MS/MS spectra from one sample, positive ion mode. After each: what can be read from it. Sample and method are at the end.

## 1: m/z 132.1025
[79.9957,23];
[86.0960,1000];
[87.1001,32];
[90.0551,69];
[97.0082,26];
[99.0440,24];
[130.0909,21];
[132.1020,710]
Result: Likely formula C6H13NO2 ([M+H]+, ion C6H14NO2+). Likely class: Carboxylic acids and derivatives. (p = 0.99). It comes off at 9.2 min.
Chance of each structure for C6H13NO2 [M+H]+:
  0.07 2-(propylamino)propanoic acid, CCCNC(C)C(=O)O
  0.07 Leucine, CC(C)CC(N)C(=O)O
  0.86 other
Peaks:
  86.0960 C5H12N+ loss of CH2O2
  90.0551 C3H8NO2+ loss of C3H6
  132.1020 precursor

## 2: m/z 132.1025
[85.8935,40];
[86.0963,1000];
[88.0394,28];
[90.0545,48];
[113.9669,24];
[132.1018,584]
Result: Likely formula C6H13NO2 ([M+H]+, ion C6H14NO2+). (p = 0.99). It comes off at 9.3 min.
Chance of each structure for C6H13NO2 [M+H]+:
  0.50 Leucine, CC(C)CC(N)C(=O)O
  0.04 2-(propylamino)propanoic acid, CCCNC(C)C(=O)O
  0.04 2-(propan-2-ylamino)propanoic acid, CC(C)NC(C)C(=O)O
  0.42 other
Peaks:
  86.0963 C5H12N+ loss of CH2O2
  90.0545 C3H8NO2+ loss of C3H6
  132.1018 precursor

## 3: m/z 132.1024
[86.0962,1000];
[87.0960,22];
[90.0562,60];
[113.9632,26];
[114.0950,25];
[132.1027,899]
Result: Likely formula C6H13NO2 ([M+H]+, ion C6H14NO2+). (p = 0.99). It comes off at 9.4 min.
Chance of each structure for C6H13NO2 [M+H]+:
  0.07 2-(propylamino)propanoic acid, CCCNC(C)C(=O)O
  0.07 Leucine, CC(C)CC(N)C(=O)O
  0.86 other
Peaks:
  86.0962 C5H12N+ loss of CH2O2
  90.0562 C3H8NO2+ loss of C3H6
  132.1027 precursor

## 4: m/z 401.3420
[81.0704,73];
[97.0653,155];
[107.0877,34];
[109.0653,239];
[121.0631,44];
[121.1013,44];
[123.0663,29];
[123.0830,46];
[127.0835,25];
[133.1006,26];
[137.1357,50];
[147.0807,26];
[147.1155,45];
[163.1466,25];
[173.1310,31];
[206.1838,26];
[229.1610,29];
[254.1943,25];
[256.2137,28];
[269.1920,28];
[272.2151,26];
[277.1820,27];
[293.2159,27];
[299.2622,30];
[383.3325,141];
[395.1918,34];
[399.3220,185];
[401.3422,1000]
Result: Ion formula C27H45O2+; adduct and structure open. Likely class: Steroids and steroid derivatives. (p = 0.93). It comes off at 9.7 min.
Peaks:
  81.0704 C6H9+
  97.0653 C6H9O+
  109.0653 C7H9O+
  121.0631 C8H9O+
  121.1013 C9H13+
  133.1006 C10H13+
  147.0807 C10H11O+
  147.1155 C11H15+
  163.1466 C12H19+
  173.1310 C13H17+
  229.1610 C16H21O+ loss of C11H24O
  383.3325 C27H43O+ loss of H2O
  401.3422 precursor

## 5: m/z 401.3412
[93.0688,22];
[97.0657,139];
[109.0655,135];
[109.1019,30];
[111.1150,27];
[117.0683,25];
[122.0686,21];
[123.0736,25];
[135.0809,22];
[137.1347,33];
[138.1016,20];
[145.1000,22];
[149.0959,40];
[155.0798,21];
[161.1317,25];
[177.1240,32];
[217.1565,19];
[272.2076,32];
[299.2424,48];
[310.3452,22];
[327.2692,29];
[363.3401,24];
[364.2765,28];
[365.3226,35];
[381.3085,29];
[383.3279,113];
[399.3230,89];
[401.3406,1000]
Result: Ion formula C27H45O2+; adduct and structure open. Likely class: Steroids and steroid derivatives. (p = 0.98). It comes off at 9.7 min.
Chance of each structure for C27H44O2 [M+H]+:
  0.22 alfacalcidol, C=C1C(=CC=C2CCCC3(C)C2CCC3C(C)CCCC(C)C)CC(O)CC1O
  0.11 CC(C)CCCC(C)C1(O)CCC2C3CCC4=CC(=O)CCC4(C)C3CCC21C
  0.05 7-alpha-hydroxy-4-cholesten-3-one, CC(C)CCCC(C)C1CCC2C3C(O)CC4=CC(=O)CCC4(C)C3CCC12C
  0.04 CC(C)CCCC(C)C1CCC2C3CC(O)C4=CC(=O)CCC4(C)C3CCC12C
  0.58 other
Peaks:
  93.0688 C7H9+
  97.0657 C6H9O+
  109.0655 C7H9O+
  109.1019 C8H13+
  117.0683 C9H9+
  135.0809 C9H11O+
  145.1000 C11H13+
  149.0959 C10H13O+
  161.1317 C12H17+
  217.1565 C15H21O+ loss of C12H24O
  327.2692 C23H35O+ loss of C4H10O
  365.3226 C27H41+ loss of 2 H2O
  383.3279 C27H43O+ loss of H2O
  401.3406 precursor

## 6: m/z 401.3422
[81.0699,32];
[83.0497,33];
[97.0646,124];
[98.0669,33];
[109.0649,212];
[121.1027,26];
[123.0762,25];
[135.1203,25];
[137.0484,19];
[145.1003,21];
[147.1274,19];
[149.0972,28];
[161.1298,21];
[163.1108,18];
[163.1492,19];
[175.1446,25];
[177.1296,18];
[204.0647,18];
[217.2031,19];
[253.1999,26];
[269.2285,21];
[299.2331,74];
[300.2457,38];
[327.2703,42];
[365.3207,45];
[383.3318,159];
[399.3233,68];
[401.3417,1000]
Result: Ion formula C27H45O2+; adduct and structure open. (p = 0.96). It comes off at 9.7 min.
Peaks:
  81.0699 C6H9+
  83.0497 C5H7O+
  97.0646 C6H9O+
  109.0649 C7H9O+
  121.1027 C9H13+
  145.1003 C11H13+
  149.0972 C10H13O+
  163.1108 C11H15O+
  163.1492 C12H19+
  269.2285 C20H29+ loss of C7H16O2
  327.2703 C23H35O+ loss of C4H10O
  365.3207 C27H41+ loss of 2 H2O
  383.3318 C27H43O+ loss of H2O
  401.3417 precursor

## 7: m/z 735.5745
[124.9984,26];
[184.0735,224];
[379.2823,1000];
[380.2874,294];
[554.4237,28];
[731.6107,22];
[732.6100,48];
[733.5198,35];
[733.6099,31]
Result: Ion formula C42H80NaO8+; adduct and structure open. (p = 0.95). It comes off at 9.7 min.

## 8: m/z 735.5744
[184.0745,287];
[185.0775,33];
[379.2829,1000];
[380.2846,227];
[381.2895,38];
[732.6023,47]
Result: Ion formula C42H80NaO8+; adduct and structure open. Likely class: Glycerolipids. (p = 0.95). It comes off at 9.7 min.

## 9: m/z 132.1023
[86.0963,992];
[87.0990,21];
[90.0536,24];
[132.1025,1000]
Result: Likely formula C6H13NO2 ([M+H]+, ion C6H14NO2+). Likely class: Carboxylic acids and derivatives. (p = 0.99). It comes off at 9.8 min.
Chance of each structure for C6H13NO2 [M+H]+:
  0.07 2-(propylamino)propanoic acid, CCCNC(C)C(=O)O
  0.07 Leucine, CC(C)CC(N)C(=O)O
  0.86 other
Peaks:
  86.0963 C5H12N+ loss of CH2O2
  132.1025 precursor

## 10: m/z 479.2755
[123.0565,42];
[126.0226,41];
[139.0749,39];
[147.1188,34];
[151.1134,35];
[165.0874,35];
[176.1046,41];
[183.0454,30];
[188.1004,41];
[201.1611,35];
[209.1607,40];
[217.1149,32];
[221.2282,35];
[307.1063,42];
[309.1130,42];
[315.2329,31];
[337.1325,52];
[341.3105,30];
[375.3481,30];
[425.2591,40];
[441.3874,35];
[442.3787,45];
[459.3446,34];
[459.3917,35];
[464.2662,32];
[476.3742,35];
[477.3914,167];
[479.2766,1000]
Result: No confident match or formula. It comes off at 9.9 min.

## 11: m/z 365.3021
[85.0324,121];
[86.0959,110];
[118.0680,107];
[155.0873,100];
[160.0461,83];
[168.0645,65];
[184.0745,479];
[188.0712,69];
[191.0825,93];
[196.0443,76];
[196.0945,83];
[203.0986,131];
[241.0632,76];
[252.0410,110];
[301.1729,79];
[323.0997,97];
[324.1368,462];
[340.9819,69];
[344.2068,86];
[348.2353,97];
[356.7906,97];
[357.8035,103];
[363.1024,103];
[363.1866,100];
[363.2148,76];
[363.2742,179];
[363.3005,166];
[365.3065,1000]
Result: No confident match or formula. It comes off at 10.3 min.

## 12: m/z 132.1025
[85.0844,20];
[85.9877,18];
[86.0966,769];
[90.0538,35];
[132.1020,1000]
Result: Likely formula C6H13NO2 ([M+H]+, ion C6H14NO2+). (p = 0.99). It comes off at 10.3 min.
Chance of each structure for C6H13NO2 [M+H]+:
  0.07 2-(propylamino)propanoic acid, CCCNC(C)C(=O)O
  0.07 Leucine, CC(C)CC(N)C(=O)O
  0.86 other
Peaks:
  86.0966 C5H12N+ loss of CH2O2
  90.0538 C3H8NO2+ loss of C3H6
  132.1020 precursor

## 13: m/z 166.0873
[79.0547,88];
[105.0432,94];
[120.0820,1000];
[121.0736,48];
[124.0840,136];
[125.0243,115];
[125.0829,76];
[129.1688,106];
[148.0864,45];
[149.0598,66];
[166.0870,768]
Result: Likely formula C9H11NO2 ([M+H]+, ion C9H12NO2+). (p = 0.99). It comes off at 10.4 min.
Chance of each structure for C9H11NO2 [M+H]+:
  0.34 Phenylalanine, NC(Cc1ccccc1)C(=O)O
  0.66 other
Peaks:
  79.0547 C6H7+ loss of C3H5NO2
  120.0820 C8H10N+ loss of CH2O2
  149.0598 C9H9O2+ loss of NH3
  166.0870 precursor

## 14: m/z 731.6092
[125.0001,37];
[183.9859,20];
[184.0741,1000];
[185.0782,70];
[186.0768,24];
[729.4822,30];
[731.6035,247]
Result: Fragments are those of a sphingomyelin. Mass fits SM 36:1;O2, C41H83N2O6P, as [M+H]+. It comes off at 10.5 min.

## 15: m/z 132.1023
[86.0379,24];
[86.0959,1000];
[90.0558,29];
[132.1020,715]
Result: Likely formula C6H13NO2 ([M+H]+, ion C6H14NO2+). Likely class: Carboxylic acids and derivatives. (p = 0.99). It comes off at 10.5 min.
Chance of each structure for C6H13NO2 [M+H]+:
  0.07 2-(propylamino)propanoic acid, CCCNC(C)C(=O)O
  0.07 Leucine, CC(C)CC(N)C(=O)O
  0.86 other
Peaks:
  86.0959 C5H12N+ loss of CH2O2
  132.1020 precursor

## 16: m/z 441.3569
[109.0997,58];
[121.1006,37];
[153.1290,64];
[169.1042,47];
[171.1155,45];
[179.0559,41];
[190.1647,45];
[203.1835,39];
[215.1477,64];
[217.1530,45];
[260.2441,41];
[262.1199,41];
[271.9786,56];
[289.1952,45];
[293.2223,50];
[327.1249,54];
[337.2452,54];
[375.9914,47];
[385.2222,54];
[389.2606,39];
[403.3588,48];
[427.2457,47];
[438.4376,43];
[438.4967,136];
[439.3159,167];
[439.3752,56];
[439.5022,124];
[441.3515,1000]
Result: Not annotated. It comes off at 10.5 min.

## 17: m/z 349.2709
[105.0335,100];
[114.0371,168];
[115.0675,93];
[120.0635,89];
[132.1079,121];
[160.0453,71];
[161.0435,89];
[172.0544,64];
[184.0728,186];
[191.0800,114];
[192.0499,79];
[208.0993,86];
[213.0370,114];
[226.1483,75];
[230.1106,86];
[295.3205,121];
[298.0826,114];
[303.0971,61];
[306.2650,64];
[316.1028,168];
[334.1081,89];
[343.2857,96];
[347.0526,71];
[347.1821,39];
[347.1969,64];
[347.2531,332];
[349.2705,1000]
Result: Unknown. It comes off at 10.5 min.

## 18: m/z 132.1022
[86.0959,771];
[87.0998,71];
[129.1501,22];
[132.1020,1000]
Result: Likely formula C6H13NO2 ([M+H]+, ion C6H14NO2+). Likely class: Carboxylic acids and derivatives. (p = 0.99). It comes off at 10.5 min.
Chance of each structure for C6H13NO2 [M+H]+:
  0.07 2-(propylamino)propanoic acid, CCCNC(C)C(=O)O
  0.07 Leucine, CC(C)CC(N)C(=O)O
  0.86 other
Peaks:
  86.0959 C5H12N+ loss of CH2O2
  132.1020 precursor

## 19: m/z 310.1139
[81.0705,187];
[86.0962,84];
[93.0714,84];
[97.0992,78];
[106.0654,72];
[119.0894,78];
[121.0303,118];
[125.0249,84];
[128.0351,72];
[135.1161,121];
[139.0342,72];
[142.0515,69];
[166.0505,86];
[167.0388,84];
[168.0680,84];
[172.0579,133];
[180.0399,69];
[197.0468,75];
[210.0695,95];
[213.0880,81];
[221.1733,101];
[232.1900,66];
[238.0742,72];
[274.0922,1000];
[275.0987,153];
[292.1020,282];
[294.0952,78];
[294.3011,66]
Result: Ion formula C11H20NO9+; adduct and structure open. (p = 0.98). It comes off at 10.5 min.
Chance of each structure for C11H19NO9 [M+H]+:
  0.25 N-acetylneuraminate, CC(=O)NC1C(O)CC(O)(C(=O)O)OC1C(O)C(O)CO
  0.19 Aceneuramic acid, CC(=O)NC(C(O)CC(=O)C(=O)O)C(O)C(O)C(O)CO
  0.16 CC(=O)NC(C(O)C(O)CO)C1OC(O)(C(=O)O)CC1O
  0.40 other
Peaks:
  81.0705 C6H9+
  86.0962 C5H12N+
  93.0714 C7H9+
  106.0654 C7H8N+
  125.0249 C6H5O3+ loss of C5H15NO6
  128.0351 C5H6NO3+ loss of C6H14O6
  135.1161 C10H15+ loss of CH5NO9
  142.0515 C6H8NO3+ loss of C5H12O6
  166.0505 C8H8NO3+ loss of C3H12O6
  274.0922 C11H16NO7+ loss of 2 H2O
  292.1020 C11H18NO8+ loss of H2O

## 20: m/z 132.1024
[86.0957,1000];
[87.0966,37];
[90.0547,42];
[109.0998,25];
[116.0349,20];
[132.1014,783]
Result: Likely formula C6H13NO2 ([M+H]+, ion C6H14NO2+). Likely class: Carboxylic acids and derivatives. (p = 0.99). It comes off at 10.6 min.
Chance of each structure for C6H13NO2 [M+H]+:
  0.07 2-(propylamino)propanoic acid, CCCNC(C)C(=O)O
  0.07 Leucine, CC(C)CC(N)C(=O)O
  0.86 other
Peaks:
  86.0957 C5H12N+ loss of CH2O2
  90.0547 C3H8NO2+ loss of C3H6
  132.1014 precursor

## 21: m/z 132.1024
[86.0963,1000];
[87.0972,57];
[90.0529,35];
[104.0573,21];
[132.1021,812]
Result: Likely formula C6H13NO2 ([M+H]+, ion C6H14NO2+). Likely class: Carboxylic acids and derivatives. (p = 0.99). It comes off at 10.6 min.
Chance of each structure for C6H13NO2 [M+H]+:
  0.07 2-(propylamino)propanoic acid, CCCNC(C)C(=O)O
  0.07 Leucine, CC(C)CC(N)C(=O)O
  0.86 other
Peaks:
  86.0963 C5H12N+ loss of CH2O2
  132.1021 precursor

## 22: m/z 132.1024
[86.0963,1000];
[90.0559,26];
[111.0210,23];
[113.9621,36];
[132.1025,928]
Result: Likely formula C6H13NO2 ([M+H]+, ion C6H14NO2+). Likely class: Carboxylic acids and derivatives. (p = 0.99). It comes off at 10.6 min.
Chance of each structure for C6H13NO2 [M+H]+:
  0.50 Leucine, CC(C)CC(N)C(=O)O
  0.04 2-(propylamino)propanoic acid, CCCNC(C)C(=O)O
  0.04 2-(propan-2-ylamino)propanoic acid, CC(C)NC(C)C(=O)O
  0.42 other
Peaks:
  86.0963 C5H12N+ loss of CH2O2
  132.1025 precursor

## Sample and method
Sample origin: Mus musculus
Mass spectrometer: maXis
Treatment: high-fat diet
Time: 11 months
Method: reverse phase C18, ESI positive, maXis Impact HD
Strain: C57Bl/6
Genotype: Cd8a knockout
Health: NASH, obesity, HCC,CD8KO, ABX
Antibiotics: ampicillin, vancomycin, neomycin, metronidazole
Extract: ethanol-water (9:1)
Material: feces
Dataset: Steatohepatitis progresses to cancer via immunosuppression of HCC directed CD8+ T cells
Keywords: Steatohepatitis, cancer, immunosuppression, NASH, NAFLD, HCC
